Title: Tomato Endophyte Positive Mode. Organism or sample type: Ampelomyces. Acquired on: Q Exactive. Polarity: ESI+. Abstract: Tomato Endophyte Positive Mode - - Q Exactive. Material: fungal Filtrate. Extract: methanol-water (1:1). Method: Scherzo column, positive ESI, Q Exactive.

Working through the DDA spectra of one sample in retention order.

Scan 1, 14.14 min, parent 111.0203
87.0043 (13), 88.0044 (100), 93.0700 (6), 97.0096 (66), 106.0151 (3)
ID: Unassigned.

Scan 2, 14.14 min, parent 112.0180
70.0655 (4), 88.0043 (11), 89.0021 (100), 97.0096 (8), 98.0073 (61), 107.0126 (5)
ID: No confident match or formula.

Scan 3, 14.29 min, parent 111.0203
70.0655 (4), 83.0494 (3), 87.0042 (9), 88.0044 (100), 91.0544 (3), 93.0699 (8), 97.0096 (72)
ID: No confident match or formula.

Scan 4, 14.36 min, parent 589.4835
71.0859 (16, C5H11+), 79.0545 (46, C6H7+), 81.0701 (94, C6H9+), 83.0858 (34, C6H11+), 91.0542 (22, C7H7+), 93.0699 (71, C7H9+), 95.0856 (100, C7H11+), 97.1013 (26, C7H13+), 105.0698 (35, C8H9+), 107.0857 (46, C8H11+), 109.1013 (55, C8H13+), 119.0857 (37, C9H11+), 121.1013 (55, C9H13+), 123.1170 (24, C9H15+), 131.0854 (23, C10H11+), 133.1010 (37, C10H13+), 135.1167 (35, C10H15+), 145.1011 (27, C11H13+), 147.1171 (22, C11H15+), 149.1327 (22, C11H17+), 159.1172 (18, C12H15+), 259.2053 (28, C18H27O+), 261.2216 (21, C18H29O+), 311.2578 (36, C19H35O3+), 335.2578 (18, C21H35O3+), 447.3483 (17, C28H47O4+), 571.4725 (30, C37H63O4+ loss of H2O), 589.4857 (91, precursor)
ID: Ion formula C37H65O5+; adduct and structure open. Class: Glycerolipids. (p = 0.95)

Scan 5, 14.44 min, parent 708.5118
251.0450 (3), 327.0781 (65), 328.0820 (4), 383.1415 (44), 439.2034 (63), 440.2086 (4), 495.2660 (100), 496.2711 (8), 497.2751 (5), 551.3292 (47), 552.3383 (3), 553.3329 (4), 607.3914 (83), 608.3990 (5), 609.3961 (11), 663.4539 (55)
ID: Unassigned.

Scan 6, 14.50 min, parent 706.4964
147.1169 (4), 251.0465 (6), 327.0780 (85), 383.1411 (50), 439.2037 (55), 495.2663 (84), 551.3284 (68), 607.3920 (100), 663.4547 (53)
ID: Unassigned.

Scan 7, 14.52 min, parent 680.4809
133.8996 (5), 246.7844 (5), 262.2528 (42, C18H32N+), 327.0784 (52, C18H16O4P+), 383.1407 (46, C22H24O4P+), 439.2031 (69, C26H32O4P+), 495.2661 (100, C30H40O4P+), 551.3275 (67, C34H48O4P+), 607.3916 (99, C38H56O4P+ loss of C4H11N), 663.4525 (55, C42H64O4P+ loss of NH3)
ID: Ion formula C42H67NO4P+; adduct and structure open. Class: Organic phosphoric acids and derivatives. (p = 0.94)

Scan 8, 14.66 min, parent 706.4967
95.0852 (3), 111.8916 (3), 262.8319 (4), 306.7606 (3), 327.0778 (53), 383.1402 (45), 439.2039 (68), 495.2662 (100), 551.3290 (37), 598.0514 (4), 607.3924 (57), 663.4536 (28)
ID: Unknown.

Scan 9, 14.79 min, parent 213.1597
93.0703 (3), 112.0758 (15, C6H10NO+), 140.0705 (4), 158.0817 (3), 168.1022 (100, C9H14NO2+ loss of C2H7N), 179.9041 (3), 213.1600 (46, precursor)
ID: Likely formula C11H20N2O2 ([M+H]+, ion C11H21N2O2+). (p = 0.98)

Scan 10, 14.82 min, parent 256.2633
70.0653 (13, C4H8N+), 83.0857 (11, C6H11+), 84.0810 (16, C5H10N+), 101.8509 (3), 111.0442 (4), 174.1965 (3), 238.2537 (4, C16H32N+ loss of H2O), 256.2634 (100, precursor)
ID: Likely formula C16H33NO ([M+H]+, ion C16H34NO+). (p = 0.77)

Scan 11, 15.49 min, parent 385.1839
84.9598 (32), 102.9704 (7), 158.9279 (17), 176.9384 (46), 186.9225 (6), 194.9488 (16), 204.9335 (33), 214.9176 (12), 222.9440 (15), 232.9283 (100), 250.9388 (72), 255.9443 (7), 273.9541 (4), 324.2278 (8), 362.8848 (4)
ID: No annotation.

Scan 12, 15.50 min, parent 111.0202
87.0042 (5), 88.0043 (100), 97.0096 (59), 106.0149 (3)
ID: No annotation.

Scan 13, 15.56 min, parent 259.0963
79.0544 (12, C6H7+), 89.0387 (3), 97.0649 (100, C6H9O+), 117.0334 (3), 135.0441 (9, C8H7O2+), 145.0286 (8, C9H5O2+), 159.0441 (4), 161.0233 (11, C9H5O3+ loss of C6H10O), 163.0391 (49, C9H7O3+ loss of C6H8O), 173.0235 (38), 215.0704 (40, C13H11O3+ loss of C2H4O), 259.0966 (21, precursor)
ID: Ion formula C15H15O4+; adduct and structure open. (p = 0.99)
